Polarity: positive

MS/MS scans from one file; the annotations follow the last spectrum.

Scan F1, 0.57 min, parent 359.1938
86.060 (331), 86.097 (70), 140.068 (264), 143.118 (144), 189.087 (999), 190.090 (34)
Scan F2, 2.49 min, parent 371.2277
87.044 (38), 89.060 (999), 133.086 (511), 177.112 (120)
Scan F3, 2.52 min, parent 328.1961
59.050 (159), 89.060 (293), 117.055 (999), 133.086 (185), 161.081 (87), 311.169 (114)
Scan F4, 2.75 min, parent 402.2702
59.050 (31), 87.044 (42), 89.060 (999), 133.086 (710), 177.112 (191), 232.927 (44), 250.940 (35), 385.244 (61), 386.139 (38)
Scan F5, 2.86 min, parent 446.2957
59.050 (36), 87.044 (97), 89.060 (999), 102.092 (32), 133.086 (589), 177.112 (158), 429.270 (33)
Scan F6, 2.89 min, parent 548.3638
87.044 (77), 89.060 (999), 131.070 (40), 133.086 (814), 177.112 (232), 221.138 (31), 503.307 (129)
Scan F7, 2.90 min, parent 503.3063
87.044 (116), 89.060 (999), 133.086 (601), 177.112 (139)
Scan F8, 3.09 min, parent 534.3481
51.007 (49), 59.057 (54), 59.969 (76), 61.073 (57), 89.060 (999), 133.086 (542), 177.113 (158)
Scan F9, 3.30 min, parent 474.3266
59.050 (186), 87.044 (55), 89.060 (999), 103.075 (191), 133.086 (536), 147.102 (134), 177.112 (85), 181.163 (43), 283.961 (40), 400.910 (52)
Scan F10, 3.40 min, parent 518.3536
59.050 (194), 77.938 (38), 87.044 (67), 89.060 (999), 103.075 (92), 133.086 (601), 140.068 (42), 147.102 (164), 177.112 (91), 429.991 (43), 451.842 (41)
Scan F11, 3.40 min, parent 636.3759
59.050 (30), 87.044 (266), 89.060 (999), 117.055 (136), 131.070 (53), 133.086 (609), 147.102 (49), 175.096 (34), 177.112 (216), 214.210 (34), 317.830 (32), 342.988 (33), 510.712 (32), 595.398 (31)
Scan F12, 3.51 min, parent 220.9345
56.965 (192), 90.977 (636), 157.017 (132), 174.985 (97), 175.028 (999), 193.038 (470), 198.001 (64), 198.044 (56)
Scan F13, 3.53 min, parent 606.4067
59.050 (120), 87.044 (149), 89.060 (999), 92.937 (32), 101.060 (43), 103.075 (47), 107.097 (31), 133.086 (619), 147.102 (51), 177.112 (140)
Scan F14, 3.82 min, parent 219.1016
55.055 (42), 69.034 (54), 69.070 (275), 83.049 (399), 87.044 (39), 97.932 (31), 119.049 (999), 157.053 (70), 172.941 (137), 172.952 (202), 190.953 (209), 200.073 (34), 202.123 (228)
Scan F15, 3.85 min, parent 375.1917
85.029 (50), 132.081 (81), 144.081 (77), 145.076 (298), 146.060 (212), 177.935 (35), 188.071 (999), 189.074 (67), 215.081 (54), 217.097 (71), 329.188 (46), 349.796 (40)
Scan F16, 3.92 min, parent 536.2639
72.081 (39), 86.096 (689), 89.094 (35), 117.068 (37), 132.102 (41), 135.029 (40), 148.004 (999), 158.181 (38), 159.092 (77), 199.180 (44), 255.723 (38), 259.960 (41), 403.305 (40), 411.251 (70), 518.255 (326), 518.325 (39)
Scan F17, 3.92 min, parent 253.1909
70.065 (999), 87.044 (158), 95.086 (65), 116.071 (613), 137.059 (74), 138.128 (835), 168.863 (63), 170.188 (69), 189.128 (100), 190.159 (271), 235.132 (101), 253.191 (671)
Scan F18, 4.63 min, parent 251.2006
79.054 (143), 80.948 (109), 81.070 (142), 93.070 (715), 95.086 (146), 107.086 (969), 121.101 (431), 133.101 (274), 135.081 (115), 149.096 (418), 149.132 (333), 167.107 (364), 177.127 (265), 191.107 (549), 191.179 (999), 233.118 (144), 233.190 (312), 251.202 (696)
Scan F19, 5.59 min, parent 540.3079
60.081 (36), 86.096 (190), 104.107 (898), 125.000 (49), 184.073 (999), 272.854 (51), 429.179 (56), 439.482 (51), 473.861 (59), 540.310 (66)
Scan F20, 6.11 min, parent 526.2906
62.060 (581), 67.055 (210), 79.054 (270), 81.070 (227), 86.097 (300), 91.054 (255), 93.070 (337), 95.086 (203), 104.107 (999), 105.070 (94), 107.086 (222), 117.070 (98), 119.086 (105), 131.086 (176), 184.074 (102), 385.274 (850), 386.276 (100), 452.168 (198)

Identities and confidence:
F1 (359.1938): Likely formula C15H26N4O6 ([M+H]+, ion C15H27N4O6+). Likely class: Carboxylic acids and derivatives.
Structure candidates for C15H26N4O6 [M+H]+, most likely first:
CC(C)CC(NC(=O)CN)C(=O)N1CC(O)CC1C(=O)NCC(=O)O (in silico): 10%
CCC(C)C(NC(=O)CN)C(=O)N1CC(O)CC1C(=O)NCC(=O)O (in silico): 4%
something else: 86%
Peak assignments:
m/z 189.087 C7H13N2O4+ (C8H14N2O2 lost)
m/z 143.118 C7H15N2O+
m/z 86.097 C5H12N+
m/z 86.060 C4H8NO+
F2 (371.2277): Ion formula C16H35O9+; adduct and structure open. Likely class: Organooxygen compounds.
Peak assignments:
m/z 177.112 C8H17O4+ (C8H18O5 lost)
m/z 133.086 C6H13O3+
m/z 89.060 C4H9O2+
F3 (328.1961): Likely formula C13H26O8 ([M+NH4]+, ion C13H30NO8+). Likely class: Carboxylic acids and derivatives.
Structure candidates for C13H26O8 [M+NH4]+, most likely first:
COC(=O)COCCOCCOCCOCCOCCO: 23%
something else: 77%
Peak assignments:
m/z 311.169 C13H27O8+ (NH3 lost)
m/z 161.081 C7H13O4+ (C6H17NO4 lost)
m/z 133.086 C6H13O3+ (C7H17NO5 lost)
m/z 117.055 C5H9O3+
m/z 89.060 C4H9O2+
m/z 59.050 C3H7O+
F4 (402.2702): Likely formula C17H36O9 ([M+NH4]+, ion C17H40NO9+). Likely class: Organooxygen compounds.
Structure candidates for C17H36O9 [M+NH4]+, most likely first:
COCCOCCOCCOCCOCCOCCOCCOCCO: 23%
OCCOCCOCCOCCCOCCOCCOCCOCCO (in silico): 6%
OCCOCCOCCCOCCOCCOCCOCCOCCO (in silico): 3%
something else: 68%
Peak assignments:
m/z 385.244 C17H37O9+ (NH3 lost)
m/z 177.112 C8H17O4+
m/z 133.086 C6H13O3+
m/z 89.060 C4H9O2+
m/z 87.044 C4H7O2+
F5 (446.2957): Likely formula C19H40O10 ([M+NH4]+, ion C19H44NO10+). Likely class: Organooxygen compounds.
Structure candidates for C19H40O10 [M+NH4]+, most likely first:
CC(O)COCCOCCOCCOCCOCCOCCOCCOCCO: 27%
CC(CO)OCCOCCOCCOCCOCCOCCOCCOCCO (in silico): 9%
nonaethylene glycol monomethyl ether, COCCOCCOCCOCCOCCOCCOCCOCCOCCO: 7%
OCCCOCCOCCOCCOCCOCCOCCOCCOCCO (in silico): 4%
something else: 53%
Peak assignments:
m/z 177.112 C8H17O4+
m/z 133.086 C6H13O3+
m/z 89.060 C4H9O2+
m/z 87.044 C4H7O2+
F6 (548.3638): Likely formula C24H50O12 ([M+NH4]+, ion C24H54NO12+). Likely class: Organooxygen compounds.
Structure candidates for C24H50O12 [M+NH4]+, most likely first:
CCOCCOCCOCCOCCOCCOCCOCCOCCOCCOCCOCCO (in silico): 13%
something else: 87%
Peak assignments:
m/z 503.307 C22H47O12+ (C2H7N lost)
m/z 177.112 C8H17O4+
m/z 133.086 C6H13O3+
m/z 131.070 C6H11O3+
m/z 89.060 C4H9O2+
m/z 87.044 C4H7O2+
F7 (503.3063): C22H46O12, seen as [M+H]+. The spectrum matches undecaethylene glycol, OCCOCCOCCOCCOCCOCCOCCOCCOCCOCCOCCO (MSI level 2). Class: Organic oxygen compounds / Organooxygen compounds.
Peak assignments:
m/z 177.112 C8H17O4+
m/z 133.086 C6H13O3+
m/z 89.060 C4H9O2+
m/z 87.044 C4H7O2+
F8 (534.3481): Likely formula C23H48O12 ([M+NH4]+, ion C23H52NO12+). Likely class: Organooxygen compounds.
Structure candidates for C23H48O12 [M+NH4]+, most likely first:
CC(O)COCCOCCOCCOCCOCCOCCOCCOCCOCCOCCO: 30%
COCCOCCOCCOCCOCCOCCOCCOCCOCCOCCOCCO: 28%
OCCCOCCOCCOCCOCCOCCOCCOCCOCCOCCOCCO: 12%
CC(CO)OCCOCCOCCOCCOCCOCCOCCOCCOCCOCCO (in silico): 3%
something else: 27%
Peak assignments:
m/z 177.113 C8H17O4+
m/z 133.086 C6H13O3+
m/z 89.060 C4H9O2+
m/z 51.007 H3O3+
F9 (474.3266): Likely formula C21H44O10 ([M+NH4]+, ion C21H48NO10+). Likely class: Organooxygen compounds.
Structure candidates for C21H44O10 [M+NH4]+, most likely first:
CCOCCOCCOCCOCCOCCOCCOCCOCCOCCOC: 12%
something else: 88%
Peak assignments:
m/z 177.112 C8H17O4+
m/z 147.102 C7H15O3+
m/z 133.086 C6H13O3+
m/z 103.075 C5H11O2+
m/z 89.060 C4H9O2+
m/z 87.044 C4H7O2+
m/z 59.050 C3H7O+
F10 (518.3536): Likely formula C23H48O11 ([M+NH4]+, ion C23H52NO11+). Likely class: Organooxygen compounds.
Peak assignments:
m/z 177.112 C8H17O4+
m/z 147.102 C7H15O3+
m/z 133.086 C6H13O3+
m/z 103.075 C5H11O2+
m/z 89.060 C4H9O2+
m/z 87.044 C4H7O2+
m/z 59.050 C3H7O+
F11 (636.3759): Likely formula C27H54O15 ([M+NH4]+, ion C27H58NO15+). Likely class: Carboxylic acids and derivatives.
Structure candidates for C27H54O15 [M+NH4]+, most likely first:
O=C(O)CCOCCOCCOCCOCCOCCOCCOCCOCCOCCOCCOCCOCCO: 18%
COC(=O)COCCOCCOCCOCCOCCOCCOCCOCCOCCOCCOCCOCCO: 13%
O=COCCOCCOCCOCCOCCOCCOCCOCCOCCOCCOCCOCCOCCO (in silico): 5%
something else: 64%
Peak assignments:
m/z 177.112 C8H17O4+
m/z 147.102 C7H15O3+
m/z 133.086 C6H13O3+
m/z 131.070 C6H11O3+
m/z 117.055 C5H9O3+
m/z 89.060 C4H9O2+
m/z 87.044 C4H7O2+
F12 (220.9345): Unassigned.
F13 (606.4067): Likely formula C27H56O13 ([M+NH4]+, ion C27H60NO13+). Likely class: Organooxygen compounds.
Peak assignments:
m/z 177.112 C8H17O4+
m/z 147.102 C7H15O3+
m/z 133.086 C6H13O3+
m/z 103.075 C5H11O2+
m/z 101.060 C5H9O2+
m/z 89.060 C4H9O2+
m/z 87.044 C4H7O2+
m/z 59.050 C3H7O+
F14 (219.1016): Ion formula C13H15O3+; adduct and structure open.
Structure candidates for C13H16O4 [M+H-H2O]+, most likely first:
[(2R,3R)-3-hydroxyoxolan-2-yl]methyl 4-methylbenzoate, Cc1ccc(C(=O)OCC2OCCC2O)cc1: 10%
something else: 90%
Peak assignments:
m/z 119.049 C8H7O+ (C5H8O2 lost)
m/z 83.049 C5H7O+ (C8H8O2 lost)
m/z 69.070 C5H9+ (C8H6O3 lost)
m/z 69.034 C4H5O+ (C9H10O2 lost)
m/z 55.055 C4H7+ (C9H8O3 lost)
F15 (375.1917): Tentative composition C20H27N2O5+.
Structure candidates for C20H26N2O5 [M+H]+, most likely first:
O=C(O)CCCCCCCC(=O)NC(Cc1c[nH]c2ccccc12)C(=O)O (in silico): 14%
something else: 86%
Peak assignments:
m/z 217.097 C12H13N2O2+ (C8H14O3 lost)
m/z 215.081 C12H11N2O2+ (C8H16O3 lost)
m/z 188.071 C11H10NO2+ (C9H17NO3 lost)
m/z 146.060 C9H8NO+
m/z 145.076 C9H9N2+
m/z 144.081 C10H10N+
m/z 132.081 C9H10N+
m/z 85.029 C4H5O2+
F16 (536.2639): Likely formula C26H43NO7S ([M+Na]+, ion C26H43NNaO7S+). Likely class: Steroids and steroid derivatives.
Peak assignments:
m/z 518.255 C26H41NNaO6S+ (H2O lost)
m/z 411.251 C24H36NaO4+ (C2H7NO3S lost)
m/z 132.102 C6H14NO2+
m/z 86.096 C5H12N+
F17 (253.1909): Tentative composition C14H25N2O2+. Likely class: Carboxylic acids and derivatives.
Peak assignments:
m/z 253.191 C14H25N2O2+ precursor
m/z 190.159 C13H20N+ (CH5NO2 lost)
m/z 189.128 C13H17O+ (CH8N2O lost)
m/z 138.128 C9H16N+ (C5H9NO2 lost)
m/z 137.059 C8H9O2+ (C6H16N2 lost)
m/z 116.071 C5H10NO2+ (C9H15N lost)
m/z 95.086 C7H11+ (C7H14N2O2 lost)
m/z 87.044 C4H7O2+ (C10H18N2 lost)
m/z 70.065 C4H8N+ (C10H17NO2 lost)
F18 (251.2006): Likely formula C16H26O2 ([M+H]+, ion C16H27O2+).
Structure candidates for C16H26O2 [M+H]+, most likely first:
Sclareolide, CC1(C)CCCC2(C)C1CCC1(C)OC(=O)CC12: 11%
CC1CCC2=C(CCCC2(C)C)C1(C)CC(=O)O: 4%
CC(C)C1(C(C)C)CC2CC1CC21COC(=O)C1: 3%
something else: 82%
Peak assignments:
m/z 251.202 C16H27O2+ precursor
m/z 233.190 C16H25O+ (H2O lost)
m/z 191.179 C14H23+ (C2H4O2 lost)
m/z 177.127 C12H17O+ (C4H10O lost)
m/z 167.107 C10H15O2+ (C6H12 lost)
m/z 149.132 C11H17+ (C5H10O2 lost)
m/z 149.096 C10H13O+ (C6H14O lost)
m/z 135.081 C9H11O+ (C7H16O lost)
m/z 133.101 C10H13+ (C6H14O2 lost)
m/z 121.101 C9H13+ (C7H14O2 lost)
m/z 107.086 C8H11+ (C8H16O2 lost)
m/z 95.086 C7H11+ (C9H16O2 lost)
m/z 93.070 C7H9+ (C9H18O2 lost)
m/z 81.070 C6H9+ (C10H18O2 lost)
m/z 79.054 C6H7+ (C10H20O2 lost)
F19 (540.3079): lysophosphatidylcholine; LPC 20:6; C28H46NO7P; [M+H]+.
Peak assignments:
m/z 540.310 C28H47NO7P+ precursor
m/z 184.073 C5H15NO4P+
m/z 125.000 C2H6O4P+
m/z 104.107 C5H14NO+
m/z 86.096 C5H12N+
F20 (526.2906): Ion formula C27H45NO7P+; adduct and structure open. Likely class: Glycerophospholipids.
Peak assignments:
m/z 385.274 C25H37O3+ (C2H8NO4P lost)
m/z 184.074 C5H15NO4P+
m/z 131.086 C10H11+
m/z 119.086 C9H11+
m/z 117.070 C9H9+
m/z 107.086 C8H11+
m/z 105.070 C8H9+
m/z 104.107 C5H14NO+
m/z 95.086 C7H11+
m/z 93.070 C7H9+
m/z 91.054 C7H7+
m/z 86.097 C5H12N+
m/z 81.070 C6H9+
m/z 79.054 C6H7+
m/z 67.055 C5H7+
m/z 62.060 C2H8NO+
